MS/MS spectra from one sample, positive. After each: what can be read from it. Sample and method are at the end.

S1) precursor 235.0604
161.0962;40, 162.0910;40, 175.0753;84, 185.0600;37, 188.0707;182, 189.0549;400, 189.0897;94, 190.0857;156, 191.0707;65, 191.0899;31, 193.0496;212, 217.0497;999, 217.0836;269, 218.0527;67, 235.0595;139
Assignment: C12H11O5+; most likely C12H10O5 as [M+H]+. No structure assigned. Estimated probability 0.91. Retention time: 134 s.
Ranked candidates for C12H10O5 [M+H]+: Cc1cc(=O)c2c(CC(=O)O)cc(O)cc2o1, p=12%; Anhydrobrazilic Acid, COc1ccc2c(=O)c(CC(=O)O)coc2c1, p=8%; 6-acetyl-5,7-dihydroxy-2-methylchromen-4-one, CC(=O)c1c(O)cc2oc(C)cc(=O)c2c1O, p=4%; other, p=76%

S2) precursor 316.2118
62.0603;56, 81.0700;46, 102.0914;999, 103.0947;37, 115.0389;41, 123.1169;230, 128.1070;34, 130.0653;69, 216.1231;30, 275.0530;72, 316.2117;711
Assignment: C16H30NO5+; most likely C16H29NO5 as [M+H]+. No structure assigned. Likely class: Fatty Acyls. Estimated probability 0.90. Retention time: 137 s.
Ranked candidates for C16H29NO5 [M+H]+: COC(=O)CCC(=O)OCCN1C(C)(C)CC(O)CC1(C)C, p=11%; CC1(C)CC(OC(=O)CCCC(=O)O)CC(C)(C)N1CCO (in silico), p=3%; COC(=O)CCC(=O)OC1CC(C)(C)N(CCO)C(C)(C)C1 (in silico), p=3%; other, p=83%

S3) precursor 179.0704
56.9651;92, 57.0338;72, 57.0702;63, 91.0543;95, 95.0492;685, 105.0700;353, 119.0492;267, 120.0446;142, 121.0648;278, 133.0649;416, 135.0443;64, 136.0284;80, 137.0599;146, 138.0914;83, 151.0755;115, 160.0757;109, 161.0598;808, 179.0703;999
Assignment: C10H11O3+; most likely C10H10O3 as [M+H]+. No structure assigned. Estimated probability 0.94. Retention time: 137 s.

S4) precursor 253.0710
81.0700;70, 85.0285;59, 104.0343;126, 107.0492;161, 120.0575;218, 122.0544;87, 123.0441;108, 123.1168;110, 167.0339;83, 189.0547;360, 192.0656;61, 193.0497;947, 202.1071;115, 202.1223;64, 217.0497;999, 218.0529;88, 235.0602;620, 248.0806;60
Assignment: C12H13O6+; most likely C12H12O6 as [M+H]+. No structure assigned. Estimated probability 0.98. Retention time: 138 s.
Ranked candidates for C12H12O6 [M+H]+: CC1(O)CC(=O)c2c(CC(=O)O)cc(O)cc2O1 (in silico), p=12%; other, p=88%

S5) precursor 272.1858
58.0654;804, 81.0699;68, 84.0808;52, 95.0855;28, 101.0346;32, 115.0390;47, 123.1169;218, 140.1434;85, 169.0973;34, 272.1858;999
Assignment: C14H26NO4+; most likely C14H25NO4 as [M+H]+. No structure assigned. Likely class: Fatty Acyls. Estimated probability 0.96. Retention time: 138 s.
Ranked candidates for C14H25NO4 [M+H]+: COC(=O)CCC(=O)OC1CC(C)(C)NC(C)(C)C1, p=25%; CC1(C)CC(OC(=O)CCCC(=O)O)CC(C)(C)N1, p=23%; CC(CC(=O)OC1CC(C)(C)NC(C)(C)C1)C(=O)O, p=4%; other, p=48%

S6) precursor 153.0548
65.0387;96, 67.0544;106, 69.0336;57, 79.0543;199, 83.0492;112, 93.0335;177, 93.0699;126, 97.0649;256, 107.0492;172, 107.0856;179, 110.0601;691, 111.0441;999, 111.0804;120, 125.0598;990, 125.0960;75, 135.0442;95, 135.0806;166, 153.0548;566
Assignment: Ion formula C8H9O3+; adduct and structure open. Estimated probability 1.00. Retention time: 142 s.

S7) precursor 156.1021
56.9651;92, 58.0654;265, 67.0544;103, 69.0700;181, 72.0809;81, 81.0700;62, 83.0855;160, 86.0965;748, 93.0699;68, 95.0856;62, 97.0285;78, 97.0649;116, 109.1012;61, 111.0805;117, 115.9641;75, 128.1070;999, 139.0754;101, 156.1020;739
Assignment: C8H13NO2, [M+H]+: Bemegride or an isomer (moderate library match). CC1(CC)CC(=O)NC(=O)C1. Compound class: Organoheterocyclic compounds > Piperidines. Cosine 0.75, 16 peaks. Retention time: 142 s.

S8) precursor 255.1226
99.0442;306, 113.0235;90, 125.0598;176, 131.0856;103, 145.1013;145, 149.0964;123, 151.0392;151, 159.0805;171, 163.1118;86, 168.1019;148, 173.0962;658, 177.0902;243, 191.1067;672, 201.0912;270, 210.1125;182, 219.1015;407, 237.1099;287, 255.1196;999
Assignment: Not annotated. Retention time: 142 s.

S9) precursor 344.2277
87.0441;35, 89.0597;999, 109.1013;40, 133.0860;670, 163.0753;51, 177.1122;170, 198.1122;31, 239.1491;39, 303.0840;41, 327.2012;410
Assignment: heptaethylene glycol, OCCOCCOCCOCCOCCOCCOCCO; C14H30O8, [M+NH4]+. No standard was run. Likely class: Organooxygen compounds. Estimated probability 0.96. Retention time: 144 s.
Ranked candidates for C14H30O8 [M+NH4]+: heptaethylene glycol, OCCOCCOCCOCCOCCOCCOCCO, p=96%; other, p=4%

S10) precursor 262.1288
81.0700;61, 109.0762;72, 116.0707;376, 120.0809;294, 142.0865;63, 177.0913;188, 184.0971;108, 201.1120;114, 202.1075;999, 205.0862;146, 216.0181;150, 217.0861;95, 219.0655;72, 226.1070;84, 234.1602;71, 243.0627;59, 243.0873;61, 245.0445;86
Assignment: C11H20NO6+; most likely C11H19NO6 as [M+H]+. No structure assigned. Estimated probability 0.90. Retention time: 144 s.
Ranked candidates for C11H19NO6 [M+H]+: CC(=O)OCC(C)(C)C(O)C(=O)NCCC(=O)O (in silico), p=13%; CC(=O)OC(=O)CCNC(=O)C(O)C(C)(C)CO, p=6%; other, p=81%

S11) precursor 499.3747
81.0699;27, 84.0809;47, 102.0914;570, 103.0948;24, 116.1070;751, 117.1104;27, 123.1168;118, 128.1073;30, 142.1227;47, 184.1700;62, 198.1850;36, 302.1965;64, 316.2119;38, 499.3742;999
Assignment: C27H51N2O6+; most likely C27H50N2O6 as [M+H]+. No structure assigned. Estimated probability 0.97. Retention time: 144 s.

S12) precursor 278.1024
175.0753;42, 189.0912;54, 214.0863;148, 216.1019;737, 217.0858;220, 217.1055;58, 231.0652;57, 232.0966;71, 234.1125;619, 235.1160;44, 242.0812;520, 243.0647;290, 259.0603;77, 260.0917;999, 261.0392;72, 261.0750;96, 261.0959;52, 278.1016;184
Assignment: Ion formula C14H16NO5+; adduct and structure open. Estimated probability 0.99. Retention time: 145 s.

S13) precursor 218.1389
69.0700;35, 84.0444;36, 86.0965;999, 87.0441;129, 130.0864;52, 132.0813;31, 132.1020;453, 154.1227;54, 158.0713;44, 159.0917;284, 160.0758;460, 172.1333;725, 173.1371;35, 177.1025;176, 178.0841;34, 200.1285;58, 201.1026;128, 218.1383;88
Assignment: Ion formula C10H20NO4+; adduct and structure open. Likely class: Carboxylic acids and derivatives. Estimated probability 1.00. Retention time: 146 s.

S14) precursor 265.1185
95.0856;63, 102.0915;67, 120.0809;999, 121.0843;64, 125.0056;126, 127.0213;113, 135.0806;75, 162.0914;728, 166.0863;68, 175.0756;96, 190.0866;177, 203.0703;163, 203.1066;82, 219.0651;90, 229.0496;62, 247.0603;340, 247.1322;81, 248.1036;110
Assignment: C13H17N2O4+; most likely C13H16N2O4 as [M+H]+. No structure assigned. Likely class: Carboxylic acids and derivatives. Estimated probability 0.96. Retention time: 149 s.
Ranked candidates for C13H16N2O4 [M+H]+: 2-[[(2S)-2-acetamido-3-phenylpropanoyl]amino]acetic acid, CC(=O)NC(Cc1ccccc1)C(=O)NCC(=O)O, p=19%; 2-[(2-acetamidoacetyl)amino]-3-phenylpropanoic acid, CC(=O)NCC(=O)NC(Cc1ccccc1)C(=O)O, p=6%; other, p=75%

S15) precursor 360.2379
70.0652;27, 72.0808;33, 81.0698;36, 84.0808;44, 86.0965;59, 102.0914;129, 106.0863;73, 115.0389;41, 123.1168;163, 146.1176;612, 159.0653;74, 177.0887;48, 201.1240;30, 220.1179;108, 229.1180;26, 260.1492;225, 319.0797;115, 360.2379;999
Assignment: C18H34NO6+; most likely C18H33NO6 as [M+H]+. No structure assigned. Likely class: Fatty Acyls. Estimated probability 0.95. Retention time: 152 s.
Ranked candidates for C18H33NO6 [M+H]+: COC(=O)CCC(=O)OCCOCCN1C(C)(C)CC(O)CC1(C)C (in silico), p=13%; COC(=O)CCC(=O)OC1CC(C)(C)N(OCC(C)(C)O)C(C)(C)C1, p=7%; other, p=80%

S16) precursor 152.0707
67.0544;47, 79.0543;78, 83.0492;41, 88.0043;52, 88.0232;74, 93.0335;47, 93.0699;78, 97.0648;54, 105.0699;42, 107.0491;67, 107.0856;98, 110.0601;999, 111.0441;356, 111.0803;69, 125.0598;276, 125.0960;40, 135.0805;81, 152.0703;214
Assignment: Ion formula C8H10NO2+; adduct and structure open. Estimated probability 1.00. Retention time: 154 s.

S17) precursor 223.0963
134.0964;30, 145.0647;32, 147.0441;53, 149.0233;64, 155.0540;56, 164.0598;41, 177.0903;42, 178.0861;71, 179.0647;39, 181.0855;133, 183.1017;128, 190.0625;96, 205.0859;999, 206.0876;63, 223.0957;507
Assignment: C12H15O4+; most likely C12H14O4 as [M+H]+. No structure assigned. Estimated probability 0.91. Retention time: 154 s.

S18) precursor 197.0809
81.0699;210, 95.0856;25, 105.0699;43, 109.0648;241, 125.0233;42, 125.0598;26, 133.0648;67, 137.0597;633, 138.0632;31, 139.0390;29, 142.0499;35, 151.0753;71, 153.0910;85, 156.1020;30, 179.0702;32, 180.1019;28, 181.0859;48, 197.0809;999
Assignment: Level 3: related to the [M+H]+ ion of Terrein, CCCC1CC(=O)C(=O)C1=O, with +C2H2O (+42.0106 Da). Formula C10H12O4, [M+H]+. Treat the relationship as a lead only. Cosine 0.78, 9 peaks. Retention time: 154 s.

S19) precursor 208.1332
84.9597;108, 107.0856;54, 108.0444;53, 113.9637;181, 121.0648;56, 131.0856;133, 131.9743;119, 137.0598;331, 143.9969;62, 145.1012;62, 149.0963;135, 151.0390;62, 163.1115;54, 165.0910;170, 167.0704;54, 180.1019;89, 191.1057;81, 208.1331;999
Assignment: Ion formula C12H18NO2+; adduct and structure open. Estimated probability 0.97. Retention time: 157 s.

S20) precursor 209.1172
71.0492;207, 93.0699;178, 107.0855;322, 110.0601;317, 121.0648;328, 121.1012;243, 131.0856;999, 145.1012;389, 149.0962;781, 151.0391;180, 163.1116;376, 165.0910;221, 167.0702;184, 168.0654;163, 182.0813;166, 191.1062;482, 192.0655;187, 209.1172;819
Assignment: Ion formula C12H17O3+; adduct and structure open. Estimated probability 1.00. Retention time: 158 s.

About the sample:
Sample origin: Alternaria
Instrument: Q Exactive
Sample: time: 3 weeks; extract: ethyl acetate; method: C18 reverse phase, positive ESI, Q Exactive; material: fungal culture extract
Study: Chemical and Genetic Fungal Diversity
